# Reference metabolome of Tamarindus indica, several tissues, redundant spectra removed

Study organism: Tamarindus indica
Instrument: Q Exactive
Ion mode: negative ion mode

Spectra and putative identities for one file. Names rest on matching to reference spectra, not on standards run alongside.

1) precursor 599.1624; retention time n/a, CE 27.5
53.9455 4
59.0138 40 C2H3O2-
61.9884 13
71.0140 5 C3H3O2-
72.9932 8 C2HO3-
85.0293 5 C4H5O2-
87.0088 34 C3H3O3-
89.0244 5 C3H5O3-
93.0347 10 C6H5O-
103.0039 16 C3H3O4-
112.9881 29 C4HO4-
113.0609 51 C6H9O2-
125.0247 5 C6H5O3-
135.0457 5 C8H7O2-
137.0244 18 C7H5O3-
149.0092 79 C4H5O6-
173.0456 5 C7H9O5-
191.0564 5 C7H11O6-
245.0667 100 C10H13O7-
267.0719 12 C9H15O9-
353.0863 5
ID: Composition C26H31O16-; not identified further.

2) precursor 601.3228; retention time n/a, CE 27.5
57.0344 4
61.9883 1
83.0502 1
95.0504 1
97.0659 12 C6H9O-
123.0817 8 C8H11O-
125.0972 100 C8H13O-
126.1007 2
143.1078 1
169.0873 3
187.0975 74 C9H15O4-
188.1007 2
225.1131 2
243.1234 2
261.1344 12 C12H21O6-
413.2151 1
431.2282 25 C21H35O9- loss of C9H14O3
432.2306 1
601.3227 79 C30H49O12- precursor
ID: Composition C30H49O12-; not identified further. Class: Glycerolipids.

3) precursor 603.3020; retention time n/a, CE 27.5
59.0138 34 C2H3O2-
61.9883 16
71.0138 8 C3H3O2-
89.0245 9 C3H5O3-
97.0658 7 C6H9O-
101.0245 14 C4H5O3-
113.0244 8 C5H5O3-
123.0457 6 C7H7O2-
125.0973 10 C8H13O-
163.1129 10 C11H15O-
171.1029 8 C9H15O3-
185.1182 12 C10H17O3-
191.1438 8 C13H19O-
209.1182 25 C12H17O3-
211.1346 7 C12H19O3-
237.1119 6
245.1910 19 C17H25O-
253.0930 40 C9H17O8-
263.2018 6 C17H27O2-
289.1808 100 C18H25O3-
307.1915 93 C18H27O4-
603.3016 5 C29H47O13- precursor
ID: Composition C29H47O13-; not identified further.

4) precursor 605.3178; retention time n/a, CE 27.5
59.0138 23 C2H3O2-
61.9883 24
71.0138 11 C3H3O2-
73.0294 4
78.9587 2
83.0139 3
85.0294 3
87.0087 3
96.9600 7
96.9697 3
99.0089 2
101.0242 7 C4H5O3-
159.1036 2
171.1021 2
357.2635 8
426.4572 2
489.3078 5 C25H45O9- loss of C4H4O4
501.3046 9
519.3164 23
561.3277 100 C28H49O11- loss of CO2
562.3295 7
605.3110 7
ID: Composition C29H49O13-; not identified further. Class: Prenol lipids.

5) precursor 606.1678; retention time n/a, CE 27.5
59.0139 5 C2H3O2-
71.0138 9 C3H3O2-
72.9930 3
75.0087 7 C2H3O3-
85.0294 9 C4H5O2-
87.0087 3
99.0089 8 C4H3O3-
106.0662 100 C7H8N-
113.0245 9 C5H5O3-
146.0822 5 C6H12NO3-
150.0560 66 C8H8NO2-
164.0718 3
191.0551 4
194.0458 20 C9H8NO4-
249.0612 14 C9H13O8-
267.0714 4
400.1247 12 C17H22NO10-
426.1038 11 C18H20NO11- loss of C6H12O6
444.1144 100 C18H22NO12- loss of C6H10O5
445.1169 4
486.1256 3
606.1666 11 C24H32NO17- precursor
ID: Level 4: C24H32NO17-.

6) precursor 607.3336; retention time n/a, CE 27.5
59.0138 19 C2H3O2-
61.9883 12
71.0138 6 C3H3O2-
73.0295 2
83.0139 1
85.0294 3
87.0090 1
99.0089 1
101.0244 3
113.0243 2
125.0244 1
267.2311 2
269.2483 1
311.2588 1
341.2695 1
359.2800 15 C20H39O5-
401.2906 1
503.3226 11 C26H47O9- loss of C3H4O4
521.3331 32 C26H49O10- loss of C3H2O3
522.3361 4
563.3436 100 C28H51O11- loss of CO2
564.3465 9
ID: Composition C29H51O13-; not identified further.

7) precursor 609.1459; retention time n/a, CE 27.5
109.0295 3
133.0297 14
297.0399 4
298.0481 12 C16H10O6-•
299.0549 5
311.0557 9 C17H11O6-
312.0636 11 C17H12O6-•
313.0712 11
327.0511 7
339.0508 17 C18H11O7-
341.0667 9 C18H13O7-
353.0666 4
369.0613 54 C19H13O8-
370.0668 4
381.0613 6 C20H13O8-
399.0717 35 C20H15O9-
411.0714 5
429.0833 8 C21H17O10- loss of C6H12O6
489.1039 38 C23H21O12- loss of C4H8O4
490.1086 3
519.1146 13 C24H23O13- loss of C3H6O3
609.1459 100 C27H29O16- precursor
ID: [M-H]- of C27H30O16. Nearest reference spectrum Luteolin 6-C-glucoside 8-C-arabinoside, O=c1cc(-c2ccc(O)c(O)c2)oc2c(C3OC(CO)C(O)C(O)C3O)c(O)c(C3OC(CO)C(O)C(O)C3O)c(O)c12; the fit is partial, so an isomer is as likely. Belongs to Phenylpropanoids and polyketides > Flavonoids.

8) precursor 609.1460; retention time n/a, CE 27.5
109.0296 3
133.0295 13
175.0403 3
267.0706 4
297.0409 4
298.0481 11 C16H10O6-•
299.0558 4
311.0557 8
312.0635 11
313.0713 12 C17H13O6-
327.0508 8 C17H11O7-
339.0508 16 C18H11O7-
341.0663 8
353.0666 4
369.0613 53 C19H13O8-
381.0617 7 C20H13O8-
399.0720 38 C20H15O9-
411.0724 5 C21H15O9- loss of C6H14O7
429.0818 7
489.1036 45 C23H21O12- loss of C4H8O4
519.1149 14
609.1458 100 C27H29O16- precursor
ID: [M-H]- of C27H30O16. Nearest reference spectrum Luteolin 6-C-glucoside 8-C-arabinoside, c1(O)c(C2OC(CO)C(O)C(O)C2O)c(O)c(C2OC(CO)C(O)C(O)C2O)c2oc(-c3ccc(O)c(O)c3)cc(=O)c12; the fit is partial, so an isomer is as likely. (Flavonoids)

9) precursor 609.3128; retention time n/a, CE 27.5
59.0138 21 C2H3O2-
61.9882 5
71.0138 15 C3H3O2-
72.9931 7 C2HO3-
75.0087 10 C2H3O3-
85.0295 13 C4H5O2-
87.0088 7 C3H3O3-
88.9878 4 C2HO4-
89.0245 4 C3H5O3-
95.0138 4 C5H3O2-
99.0088 7 C4H3O3-
101.0244 3 C4H5O3-
105.0194 5 C3H5O4-
113.0245 15 C5H5O3-
229.1441 5 C12H21O4-
249.0605 6
300.0271 4 C15H8O7-•
329.2334 5 C18H33O5-
359.2437 35 C19H35O6-
505.3402 6
523.3492 3
609.3129 100 C28H49O14- precursor
ID: Best ion formula, uncertain: C28H49O14-.

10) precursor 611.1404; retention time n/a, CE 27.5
71.0138 3
109.0294 14 C6H5O2-
117.0346 14 C8H5O-
135.0454 5 C8H7O2-
189.0551 4 C11H9O3-
295.0606 9
307.0605 16
308.0681 5
309.0768 36 C18H13O5-
311.0553 8
321.0762 6
337.0717 100 C19H13O6-
338.0740 5
349.0713 9 C20H13O6-
367.0822 45 C20H15O7-
431.0978 7 C21H19O10- loss of C9H8O4
439.1016 3
457.1139 95 C23H21O10- loss of C7H6O4
458.1169 7
491.1016 6
501.1035 8 C24H21O12- loss of C6H6O2
611.1406 43 C30H27O14- precursor
ID: Likely formula C30H28O14 ([M-H]-, ion C30H27O14-).

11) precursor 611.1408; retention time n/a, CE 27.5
59.0138 6 C2H3O2-
61.9883 7
88.9880 5 C2HO4-
109.0295 36 C6H5O2-
117.0347 14 C8H5O-
135.0451 10 C8H7O2-
161.0244 5 C9H5O3-
175.0398 6 C10H7O3-
190.0270 6
205.0500 6 C11H9O4-
283.0615 9 C16H11O5-
307.0607 5 C18H11O5-
309.0767 35 C18H13O5-
311.0561 14 C17H11O6-
337.0716 100 C19H13O6-
338.0750 7
349.0729 4 C20H13O6-
367.0825 11 C20H15O7-
457.1139 81 C23H21O10- loss of C7H6O4
458.1172 7
491.0978 20 C26H19O10- loss of C4H8O4
611.1401 47 C30H27O14- precursor
ID: Likely formula C30H28O14 ([M-H]-, ion C30H27O14-).

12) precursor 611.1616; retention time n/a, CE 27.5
81.0345 15 C5H5O-
83.0138 14 C4H3O2-
95.0504 6 C6H7O-
97.0294 8 C5H5O2-
99.0451 7 C5H7O2-
123.0452 30 C7H7O2-
125.0244 37 C6H5O3-
137.0245 12 C7H5O3-
167.0349 49 C8H7O4-
179.0348 12 C9H7O4-
197.0456 15 C9H9O5-
209.0454 100 C10H9O5-
239.0560 80 C11H11O6-
269.0667 30 C12H13O7-
311.0786 8 C14H15O8-
329.0891 16 C14H17O9-
371.0767 40 C19H15O8-
401.0878 26 C20H17O9-
431.0970 7
449.1310 8 C18H25O13- loss of C9H6O3
491.1184 19
611.1583 8 C27H31O16- precursor
ID: Likely formula C27H32O16 ([M-H]-, ion C27H31O16-).

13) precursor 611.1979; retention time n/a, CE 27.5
59.0138 9 C2H3O2-
60.9931 15 CHO3-
61.9883 7
71.0139 5 C3H3O2-
85.0295 3
87.0089 3
88.0040 4
88.9881 100 C2HO4-
89.0245 20 C3H5O3-
109.0297 10 C6H5O2-
125.0244 5 C6H5O3-
135.0456 3
190.0271 5
283.0607 4
309.0775 8 C18H13O5-
311.0565 5 C17H11O6-
327.0507 5 C17H11O7-
337.0716 29
357.0613 3
367.0834 4
457.1149 22
491.0980 7
ID: Composition C28H35O15-; not identified further.

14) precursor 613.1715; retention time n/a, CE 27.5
61.9883 6
109.0295 35 C6H5O2-
123.0452 13 C7H7O2-
133.0296 6 C8H5O2-
134.0375 25 C8H6O2-•
149.0608 11 C9H9O2-
151.0401 20 C8H7O3-
161.0244 17 C9H5O3-
177.0192 12 C9H5O4-
189.0193 38
190.0265 7
191.0350 13 C10H7O4-
203.0351 15 C11H7O4-
215.0350 14 C12H7O4-
217.0141 33
219.0292 7 C11H7O5-
231.0299 12 C12H7O5-
341.0665 53 C18H13O7-
353.0664 46 C19H13O7-
503.1349 100 C28H23O9- loss of C6H6O2
504.1383 9
613.1719 22 C34H29O11- precursor
ID: Likely formula C34H30O11 ([M-H]-, ion C34H29O11-).

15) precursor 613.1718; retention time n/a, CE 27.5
61.9883 9
109.0295 40 C6H5O2-
123.0453 17 C7H7O2-
134.0375 25 C8H6O2-•
149.0609 12 C9H9O2-
151.0402 14 C8H7O3-
161.0244 15 C9H5O3-
177.0194 13 C9H5O4-
189.0193 40
190.0267 6
191.0350 12 C10H7O4-
203.0351 14 C11H7O4-
215.0350 12 C12H7O4-
217.0141 29
219.0299 5 C11H7O5-
231.0296 15 C12H7O5-
341.0666 52 C18H13O7-
353.0666 43 C19H13O7-
463.1026 7
503.1352 100 C28H23O9- loss of C6H6O2
504.1384 9
613.1711 27 C34H29O11- precursor
ID: Likely formula C34H30O11 ([M-H]-, ion C34H29O11-).

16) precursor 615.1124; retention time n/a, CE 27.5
59.0139 10 C2H3O2-
61.9884 48
71.0138 11 C3H3O2-
85.0292 8 C4H5O2-
89.0240 5 C3H5O3-
96.9600 7
133.0300 9 C8H5O2-
135.0460 5 C8H7O2-
137.0243 6 C7H5O3-
284.0341 5
285.0406 7 C15H9O6-
289.0718 8 C15H13O6-
297.0406 15 C16H9O6-
298.0475 30
299.0565 10 C16H11O6-
309.0400 37 C17H9O6-
327.0510 55 C17H11O7-
357.0616 26 C18H13O8-
429.0845 11 C21H17O10- loss of C5H11ClO5
459.0928 17
579.1358 100 C26H27O15- loss of HCl
580.1417 9
ID: Composition C26H28ClO15-; not identified further. Class: Flavonoids.

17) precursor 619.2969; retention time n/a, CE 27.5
57.0345 2 C3H5O-
59.0138 4 C2H3O2-
61.9883 3
71.0138 5 C3H3O2-
89.0244 3 C3H5O3-
97.0659 6 C6H9O-
101.0246 3 C4H5O3-
113.0246 2
123.0818 4 C8H11O-
125.0972 49 C8H13O-
151.1130 2
167.1079 2
169.0874 1
185.1182 29 C10H17O3-
187.0975 31 C9H15O4-
195.1025 16 C11H15O3-
213.1131 15 C11H17O4-
253.0929 2 C9H17O8-
423.1859 5
449.2027 7 C20H33O11- loss of C9H14O3
591.3016 3 C28H47O13- loss of CO
619.2967 100 C29H47O14- precursor
ID: Best ion formula, uncertain: C29H47O14-.

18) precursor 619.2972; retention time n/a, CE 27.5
57.0344 3
59.0138 32 C2H3O2-
61.9883 21
71.0138 16 C3H3O2-
73.0295 4 C3H5O2-
83.0137 4
85.0298 6 C4H5O2-
87.0086 4
89.0243 5 C3H5O3-
96.9601 12
96.9697 4
101.0247 7 C4H5O3-
113.0240 4 C5H5O3-
223.0607 3
265.0711 3
371.2451 13 C20H35O6-
443.2289 5 C22H35O9- loss of C7H12O5
503.2879 5 C25H43O10- loss of C4H4O4
515.2822 7
533.2969 24 C26H45O11- loss of C3H2O3
575.3074 100 C28H47O12- loss of CO2
576.3124 11
ID: Composition C29H47O14-; not identified further.

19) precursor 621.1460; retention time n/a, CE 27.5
59.0138 26 C2H3O2-
72.9931 4
87.0089 24 C3H3O3-
91.0554 61 C7H7-
103.0037 11 C3H3O4-
112.9880 20 C4HO4-
119.0511 4 C8H7O-
130.9985 7 C4H3O5-
135.0453 59 C8H7O2-
149.0091 100 C4H5O6-
173.0456 6 C7H9O5-
267.0509 81 C12H11O7-
268.0529 5
438.1309 3
563.9087 4
ID: Best ion formula, uncertain: C28H29O16-.

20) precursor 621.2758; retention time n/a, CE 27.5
59.0138 39 C2H3O2-
61.9883 9
69.0346 5 C4H5O-
71.0138 28 C3H3O2-
73.0294 7 C3H5O2-
85.0294 6 C4H5O2-
87.0090 7 C3H3O3-
89.0244 31 C3H5O3-
101.0245 22 C4H5O3-
113.0246 12 C5H5O3-
119.0352 9 C4H7O4-
125.0248 9 C6H5O3-
161.0452 6 C6H9O5-
195.1395 12 C12H19O2-
205.1228 13 C13H17O2-
223.1339 100 C13H19O3-
224.1377 7
235.0818 6 C9H15O7-
397.1349 59 C15H25O12-
415.1459 28 C15H27O13-
577.3229 8
621.2759 10 C28H45O15- precursor
ID: Composition C28H45O15-; not identified further.

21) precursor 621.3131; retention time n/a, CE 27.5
57.0345 4
59.0138 29 C2H3O2-
61.9883 10
71.0139 14 C3H3O2-
73.0296 5 C3H5O2-
85.0295 5 C4H5O2-
85.0658 3
87.0087 4 C3H3O3-
88.9880 4
89.0245 5 C3H5O3-
96.9601 3
101.0245 7 C4H5O3-
113.0247 4 C5H5O3-
125.0249 4
163.0606 4 C6H11O5-
343.2487 4 C19H35O5-
373.2588 10
505.3006 5
517.3013 8 C26H45O10- loss of C3H4O4
535.3120 23 C26H47O11- loss of C3H2O3
577.3229 100 C28H49O12- loss of CO2
578.3251 9
ID: Likely formula C29H50O14 ([M-H]-, ion C29H49O14-). Class: Prenol lipids.

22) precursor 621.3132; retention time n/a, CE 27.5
59.0138 27 C2H3O2-
61.9884 15
71.0138 14 C3H3O2-
73.0295 4 C3H5O2-
83.0137 3
85.0297 6 C4H5O2-
87.0089 4
89.0245 3
96.9604 6
101.0244 7 C4H5O3-
113.0245 4 C5H5O3-
116.0507 5
125.0246 3
323.0553 4
324.0588 3
373.2599 10 C20H37O6-
505.3004 5
517.3015 9 C26H45O10- loss of C3H4O4
535.3131 20 C26H47O11- loss of C3H2O3
577.3233 100 C28H49O12- loss of CO2
578.3275 9
621.3084 6 C29H49O14- precursor
ID: Composition C29H49O14-; not identified further. Class: Prenol lipids.

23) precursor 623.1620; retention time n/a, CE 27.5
59.0139 10
71.0139 5
85.0294 3
96.9600 4
98.9557 3
101.0243 3
151.0034 4
199.0393 3
227.0352 6 C13H7O4-
243.0299 21 C13H7O5-
255.0299 14
271.0247 47
272.0303 5
285.0406 4 C15H9O6-
289.0706 4
299.0196 42
300.0274 54 C15H8O7-•
314.0429 24 C16H10O7-•
315.0509 100 C16H11O7-
316.0544 4
519.3188 9
623.1607 73 C28H31O16- precursor
ID: C28H32O16, seen as [M-H]-. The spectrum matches isorhamnetin-3-O-rutinoside, COc1cc(-c2oc3cc(O)cc(O)c3c(=O)c2OC2OC(COC3OC(C)C(O)C(O)C3O)C(O)C(O)C2O)ccc1O (MSI level 2). The spectrum does not separate it from COc1cc(-c2oc3cc(O)cc(O)c3c(=O)c2OCC2OC(OC3OC(C)C(O)C(O)C3O)C(O)C(O)C2O)ccc1O. (Phenylpropanoids and polyketides / Flavonoids)

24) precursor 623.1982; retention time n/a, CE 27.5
59.0138 42 C2H3O2-
61.9883 8
71.0138 34 C3H3O2-
72.9930 10 C2HO3-
75.0087 24 C2H3O3-
85.0295 25 C4H5O2-
87.0087 10 C3H3O3-
89.0246 8 C3H5O3-
99.0088 18 C4H3O3-
113.0245 24 C5H5O3-
249.0616 25 C9H13O8-
267.0694 12
269.0821 16 C16H13O4-
283.0978 10 C17H15O4-
311.0922 10 C18H15O5-
340.0949 14 C19H16O6-•
343.1184 27 C19H19O6-
355.1182 19
519.3170 14
593.1874 40 C28H33O14- loss of CH2O
605.1855 18
623.1977 100 C29H35O15- precursor
ID: Composition C29H35O15-; not identified further.

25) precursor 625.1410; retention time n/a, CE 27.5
125.0245 7 C6H5O3-
149.0244 27 C8H5O3-
151.0402 7 C8H7O3-
163.0403 7 C9H7O3-
165.0193 6 C8H5O4-
177.0193 9 C9H5O4-
191.0352 8 C10H7O4-
193.0141 13 C9H5O5-
271.0248 20
299.0196 36
300.0262 7
301.0354 21 C15H9O7-
343.0457 7 C17H11O8-
355.0454 6
385.0562 30 C19H13O9-
415.0672 26 C20H15O10-
462.0815 9
463.0887 15 C21H19O12- loss of C6H10O5
505.0987 100 C23H21O13- loss of C4H8O4
506.1036 8
535.1096 30 C24H23O14- loss of C3H6O3
625.1403 64 C27H29O17- precursor
ID: Likely formula C27H30O17 ([M-H]-, ion C27H29O17-).
